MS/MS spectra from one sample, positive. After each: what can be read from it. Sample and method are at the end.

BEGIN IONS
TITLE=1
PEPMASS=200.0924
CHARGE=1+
200.0923 27 precursor
183.0657 3
182.0816 20 C9H12NO3+
159.0224 4
157.1053 4
156.1020 27 C8H14NO2+
155.0897 8
155.0705 4
154.1228 7
154.0864 100 C8H12NO2+
142.0865 3
140.0710 4
138.0917 4
137.0602 4
136.0761 4 C8H10NO+
130.0502 3
126.0916 13 C7H12NO+
114.0552 4
108.0809 4
98.0965 3
94.0652 6 C6H8N+
88.0394 3
86.0965 12 C5H12N+
84.0809 4
84.0445 5 C4H6NO+
82.0653 4 C5H8N+
72.0811 4
70.0655 4 C4H8N+
END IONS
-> Best ion formula, uncertain: C9H14NO4+. Retention time: 35 s.

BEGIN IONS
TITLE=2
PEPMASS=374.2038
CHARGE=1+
330.1653 30
294.1448 14 C14H20N3O4+
268.1655 22 C13H22N3O3+
243.1089 39 C9H15N4O4+
226.0823 34 C9H12N3O4+
217.1184 12 C9H17N2O4+
215.1391 22 C10H19N2O3+
209.0557 13
201.1239 37 C9H17N2O3+
200.1398 12 C9H18N3O2+
194.0816 16 C10H12NO3+
166.0865 12 C9H12NO2+
148.0608 12 C5H10NO4+
147.0766 12 C5H11N2O3+
143.1182 15 C7H15N2O+
132.0771 51 C4H10N3O2+
130.0865 23 C6H12NO2+
129.1025 20 C6H13N2O+
116.0708 22 C5H10NO2+
115.0503 17 C4H7N2O2+
101.0711 43 C4H9N2O+
98.0601 33 C5H8NO+
87.0554 38 C3H7N2O+
86.0965 100 C5H12N+
84.0809 50 C5H10N+
84.0445 33 C4H6NO+
72.0811 36 C4H10N+
70.0654 63 C4H8N+
END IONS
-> Ion C15H28N5O6+, likely [M+H]+ of C15H27N5O6; structure open. Retention time: 38 s.

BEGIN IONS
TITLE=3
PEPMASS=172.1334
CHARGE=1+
172.1334 57 precursor
155.1261 10
155.1069 6 C9H15O2+
155.0703 3
154.1228 100 C9H16NO+
148.9772 12
142.1468 7
138.0999 4
137.0965 38 C9H13O+
137.0601 14
130.9668 7
129.1025 3
128.0708 4
127.0868 6
127.0756 5 C7H11O2+
126.0917 3
119.0858 8 C9H11+
111.0442 4
109.1014 4 C8H13+
109.0650 11 C7H9O+
100.1122 18 C6H14N+
95.0856 7 C7H11+
86.0965 5 C5H12N+
84.0810 6 C5H10N+
81.0701 7 C6H9+
72.0810 4
67.0546 3
55.0184 4 C3H3O+
END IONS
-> Ion formula C9H18NO2+; adduct and structure open. Retention time: 42 s.
Candidates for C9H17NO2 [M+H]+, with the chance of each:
gabapentin, NCC1(CC(=O)O)CCCCC1, p=0.48
other, p=0.52

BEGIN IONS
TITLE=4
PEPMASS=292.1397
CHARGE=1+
292.1394 10 precursor
275.1028 5
274.1290 16 C12H20NO6+
256.1181 35 C12H18NO5+
247.1807 4
247.1438 5
247.1078 4
211.1163 14
210.1129 100 C11H16NO3+
150.0917 7 C9H12NO+
148.0971 15 C6H14NO3+
132.0659 4 C5H10NO3+
130.0867 6 C6H12NO2+
128.0710 10 C6H10NO2+
127.0585 5
127.0394 4 C6H7O3+
126.0553 54 C6H8NO2+
116.0708 7 C5H10NO2+
111.0443 7 C6H7O2+
86.0966 10 C5H12N+
86.0603 5 C4H8NO+
85.0649 56 C5H9O+
84.0809 23 C5H10N+
83.0494 6 C5H7O+
81.0337 20 C5H5O+
72.0811 5 C4H10N+
70.0655 15 C4H8N+
67.0546 8 C5H7+
END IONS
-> Ion C12H22NO7+, likely [M+H]+ of C12H21NO7; structure open. Retention time: 42 s.

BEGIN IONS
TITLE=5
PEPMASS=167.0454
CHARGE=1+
167.0453 98 precursor
141.0378 6
140.0709 4
140.0346 100 C6H6NO3+
121.0843 7
120.0810 52
112.0394 4 C5H6NO2+
108.0445 6 C6H6NO+
84.9598 11
END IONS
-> Ion C7H7N2O3+, likely [M+H]+ of C7H6N2O3; structure open. Retention time: 44 s.

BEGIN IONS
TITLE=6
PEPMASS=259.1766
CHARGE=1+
259.1765 100 precursor
242.1499 23 C11H20N3O3+
210.0877 3
200.1286 20 C10H18NO3+
199.1445 9 C10H19N2O2+
197.1289 4
175.1192 25 C6H15N4O2+
158.0925 34 C6H12N3O2+
156.1383 3 C9H18NO+
132.1022 9
130.0977 3 C5H12N3O+
130.0866 6
129.0661 4
116.0708 15 C5H10NO2+
115.0868 13 C5H11N2O+
114.1027 4 C5H12N3+
113.0710 5 C5H9N2O+
112.0871 7 C5H10N3+
105.0006 3
102.0914 3 C5H12NO+
101.0710 7
86.0965 12 C5H12N+
85.0649 3 C5H9O+
84.0809 9
84.0445 3
72.0810 5 C4H10N+
70.0654 18 C4H8N+
60.0561 5
END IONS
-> Tentative: Arg-C5:0 (C11H22N4O3, [M+H]+), CCCCC(=O)NC(CCCNC(=N)N)C(=O)O, or a close isomer. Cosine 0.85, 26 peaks. Retention time: 47 s.

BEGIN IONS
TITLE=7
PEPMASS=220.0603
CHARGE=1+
220.0610 11 precursor
202.1078 7
202.0870 4
192.0658 6 C10H10NO3+
184.0973 6
179.0534 6
178.0501 75 C9H8NO3+
176.0709 34 C10H10NO2+
175.1235 6
173.1289 4
162.0502 8
161.0472 100 C9H7NO2+•
134.0603 7 C8H8NO+
133.0526 8
132.1023 3
130.0502 5
127.0394 5 C6H7O3+
120.0811 4 C8H10N+
111.0441 4 C6H7O2+
96.0444 4
90.0550 23
86.0965 7
84.0809 4
81.0337 5 C5H5O+
74.0602 5
72.0811 3
70.0654 5
60.0448 7
END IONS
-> Ion formula C11H10NO4+; adduct and structure open. Retention time: 47 s.

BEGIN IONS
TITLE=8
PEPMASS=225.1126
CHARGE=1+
208.0972 5
208.0606 5
207.1497 6
207.1019 12 C12H15O3+
190.0949 6
189.0914 48 C12H13O2+
181.1452 6
180.0658 6
178.1229 10
171.0807 20 C12H11O+
163.0755 9 C10H11O2+
162.0630 6
161.0598 52 C10H9O2+
160.1122 7
152.0708 9
149.0601 9 C9H9O2+
147.0444 6 C9H7O2+
145.0650 5 C10H9O+
143.0858 17 C11H11+
143.0494 6 C10H7O+
140.0710 5
137.0601 6 C8H9O2+
124.0477 8
123.0443 100 C7H7O2+
122.0966 6
116.0708 5
84.0809 7
70.0655 7
END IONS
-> Ion C12H17O4+, likely [M+H]+ of C12H16O4; structure open. Retention time: 48 s.

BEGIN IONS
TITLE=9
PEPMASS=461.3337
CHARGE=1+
253.1525 3
232.1742 11
231.1704 100 C11H23N2O3+
185.1654 9 C10H21N2O+
132.1022 11 C6H14NO2+
101.0711 3
87.0999 4
86.0965 96 C5H12N+
84.0809 4
84.0445 4 C4H6NO+
72.0811 87 C4H10N+
70.0655 5 C4H8N+
55.0548 3
END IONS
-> Ion formula C22H45N4O6+; adduct and structure open. Likely class: Carboxylic acids and derivatives. Retention time: 48 s.

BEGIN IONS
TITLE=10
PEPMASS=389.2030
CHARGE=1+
371.1922 6 C16H27N4O6+
276.0984 6 C13H14N3O4+
243.1342 6 C11H19N2O4+
240.0982 12 C10H14N3O4+
215.1392 5 C10H19N2O3+
212.1033 14 C9H14N3O3+
203.1394 15 C9H19N2O3+
195.0770 5 C9H11N2O3+
187.0717 14 C7H11N2O4+
167.0344 8 C8H7O4+
163.0390 7 C9H7O3+
159.0766 13 C6H11N2O3+
149.0236 92 C8H5O3+
147.0768 6 C5H11N2O3+
132.1022 23 C6H14NO2+
129.1025 16 C6H13N2O+
129.0661 13 C5H9N2O2+
116.0708 11 C5H10NO2+
114.0664 10 C4H8N3O+
102.0551 8 C4H8NO2+
87.0999 8
86.0965 100 C5H12N+
84.0809 21 C5H10N+
84.0445 17 C4H6NO+
72.0811 13 C4H10N+
71.0858 13 C5H11+
70.0655 14 C4H8N+
57.0704 7 C4H9+
END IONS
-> Ion C16H29N4O7+, likely [M+H]+ of C16H28N4O7; structure open. Retention time: 51 s.
Candidates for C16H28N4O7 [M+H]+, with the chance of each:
Glu-Gln-Leu, CC(C)CC(NC(=O)C(CCC(N)=O)NC(=O)C(N)CCC(=O)O)C(=O)O, p=0.18
Gln-Glu-Leu, CC(C)CC(NC(=O)C(CCC(=O)O)NC(=O)C(N)CCC(N)=O)C(=O)O, p=0.06
Glu-Gln-Ile, CCC(C)C(NC(=O)C(CCC(N)=O)NC(=O)C(N)CCC(=O)O)C(=O)O, p=0.04
other, p=0.72

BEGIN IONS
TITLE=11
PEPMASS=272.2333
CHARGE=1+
272.2334 100 precursor
254.1024 5
228.1231 5
203.1395 5
181.0495 6
161.0921 7
157.0973 10 C7H13N2O2+
156.0659 9
144.0661 7
143.0818 15 C6H11N2O2+
142.1232 5 C8H16NO+
136.0760 4 C8H10NO+
132.1022 15 C6H14NO2+
130.0867 14 C6H12NO2+
129.1025 42 C6H13N2O+
128.1073 61 C7H14NO+
116.0708 10 C5H10NO2+
115.0949 5
115.0868 19 C5H11N2O+
114.0916 78 C6H12NO+
111.0442 6 C6H7O2+
100.0757 7 C5H10NO+
86.0966 33 C5H12N+
84.0809 21 C5H10N+
84.0446 6 C4H6NO+
81.0338 8 C5H5O+
72.0811 21 C4H10N+
70.0655 14 C4H8N+
END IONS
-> Best ion formula, uncertain: C14H30N3O2+. Retention time: 51 s.

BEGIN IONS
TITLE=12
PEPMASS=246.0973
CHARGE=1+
246.0977 10 precursor
229.1551 6
228.1021 5
201.1240 7
200.0923 36 C9H14NO4+
199.1084 5
182.0818 7 C9H12NO3+
166.0866 6 C9H12NO2+
156.0659 7 C7H10NO3+
154.0865 19 C8H12NO2+
144.0658 5 C6H10NO3+
142.0866 5 C7H12NO2+
134.0815 53 C5H12NO3+
132.1024 7 C6H14NO2+
126.0916 5 C7H12NO+
126.0552 9 C6H8NO2+
121.0650 15 C8H9O+
116.0708 63 C5H10NO2+
112.0871 19
104.0530 18
86.0966 100 C5H12N+
84.0810 15 C5H10N+
84.0446 5 C4H6NO+
74.0603 4 C3H8NO+
72.0811 9 C4H10N+
70.0655 63 C4H8N+
69.0703 5 C5H9+
56.0500 10 C3H6N+
END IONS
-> Ion C10H16NO6+, likely [M+H]+ of C10H15NO6; structure open. Retention time: 52 s.

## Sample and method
Species: Homo sapiens
Instrument: Q Exactive
Preparation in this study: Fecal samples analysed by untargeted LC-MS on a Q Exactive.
Material: feces
Clinical group: inflammatory bowel disease
Study: IBD Stool Samples Metabolomics
Accession: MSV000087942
